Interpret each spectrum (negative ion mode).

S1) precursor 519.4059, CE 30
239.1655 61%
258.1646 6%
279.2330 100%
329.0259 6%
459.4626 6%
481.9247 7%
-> Ion formula C32H55O5-; adduct and structure open. RT = 8.3 min.
Peaks:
m/z 239.1655 C14H23O3-
m/z 279.2330 C18H31O2-

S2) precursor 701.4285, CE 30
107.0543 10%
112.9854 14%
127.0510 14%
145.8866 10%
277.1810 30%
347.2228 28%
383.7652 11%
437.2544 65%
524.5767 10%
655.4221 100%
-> Ion formula C40H61O10-; adduct and structure open. RT = 8.0 min.
Peaks:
m/z 277.1810 C17H25O3-
m/z 347.2228 C21H31O4-
m/z 437.2544 C24H37O7-
m/z 655.4221 C39H59O8- loss of CH2O2

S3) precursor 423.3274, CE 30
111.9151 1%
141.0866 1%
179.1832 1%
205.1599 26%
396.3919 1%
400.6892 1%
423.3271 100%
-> C29H43O2-; most likely C29H44O2 as [M-H]-. No structure assigned. Likely class: Benzene and substituted derivatives. RT = 8.0 min.
Peaks:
m/z 205.1599 C14H21O-
m/z 423.3271 C29H43O2- precursor
Structure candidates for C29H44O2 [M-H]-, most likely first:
CC(C)(C)c1cc(Cc2cc(C(C)(C)C)cc(C(C)(C)C)c2O)c(O)c(C(C)(C)C)c1 (14%)
Antioxidant 702, CC(C)(C)c1cc(Cc2cc(C(C)(C)C)c(O)c(C(C)(C)C)c2)cc(C(C)(C)C)c1O (8%)
2-[(2-hydroxy-4-octylphenyl)methyl]-5-octylphenol, CCCCCCCCc1ccc(Cc2ccc(CCCCCCCC)cc2O)c(O)c1 (5%)
CC(C)CCCCCc1ccc(O)c(Cc2cc(CCCCCC(C)C)ccc2O)c1 (5%)
CCCCCCCc1cc(C)cc(Cc2cc(C)cc(CCCCCCC)c2O)c1O (5%)
not listed (63%)

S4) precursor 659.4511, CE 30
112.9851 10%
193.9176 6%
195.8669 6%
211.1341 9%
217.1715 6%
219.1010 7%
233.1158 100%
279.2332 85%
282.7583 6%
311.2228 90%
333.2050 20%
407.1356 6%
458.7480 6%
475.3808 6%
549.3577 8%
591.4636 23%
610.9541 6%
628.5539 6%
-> Ion formula C37H64NaO8-; adduct and structure open. Likely class: Fatty Acyls. Another ion of the same compound would help confirm this. RT = 8.3 min.
Peaks:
m/z 112.9851 C2H2NaO4-
m/z 211.1341 C12H19O3-
m/z 219.1010 C11H16NaO3-
m/z 233.1158 C12H18NaO3-
m/z 279.2332 C18H31O2-
m/z 311.2228 C18H31O4-
m/z 333.2050 C18H30NaO4-
m/z 475.3808 C30H51O4-

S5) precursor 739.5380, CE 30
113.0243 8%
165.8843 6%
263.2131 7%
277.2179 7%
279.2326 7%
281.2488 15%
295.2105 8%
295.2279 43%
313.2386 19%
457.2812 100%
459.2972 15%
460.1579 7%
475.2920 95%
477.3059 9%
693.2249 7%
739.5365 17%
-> C42H75O10-; most likely C42H76O10 as [M-H]-. No structure assigned. RT = 8.2 min.
Peaks:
m/z 113.0243 C5H5O3-
m/z 277.2179 C18H29O2-
m/z 279.2326 C18H31O2-
m/z 281.2488 C18H33O2-
m/z 295.2279 C18H31O3-
m/z 313.2386 C18H33O4-
m/z 457.2812 C24H41O8-
m/z 459.2972 C24H43O8-
m/z 475.2920 C24H43O9-
m/z 477.3059 C24H45O9-
m/z 739.5365 C42H75O10- precursor

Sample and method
Species: Helicoverpa armigera
Instrument: Thermo Fusion Tribrid Orbitrap
Medium: artificial diet
Material: whole larvae
Method: negative mode
Treatment: artificial diet (control)
Time: mid response (12-24 h)
Sample: sample source: Mid
Study: Metabolic and Lipidomic Trade-offs in Helicoverpa armigera: Dynamics Under Plant Protease Inhibitor-Induced Stress
Accession: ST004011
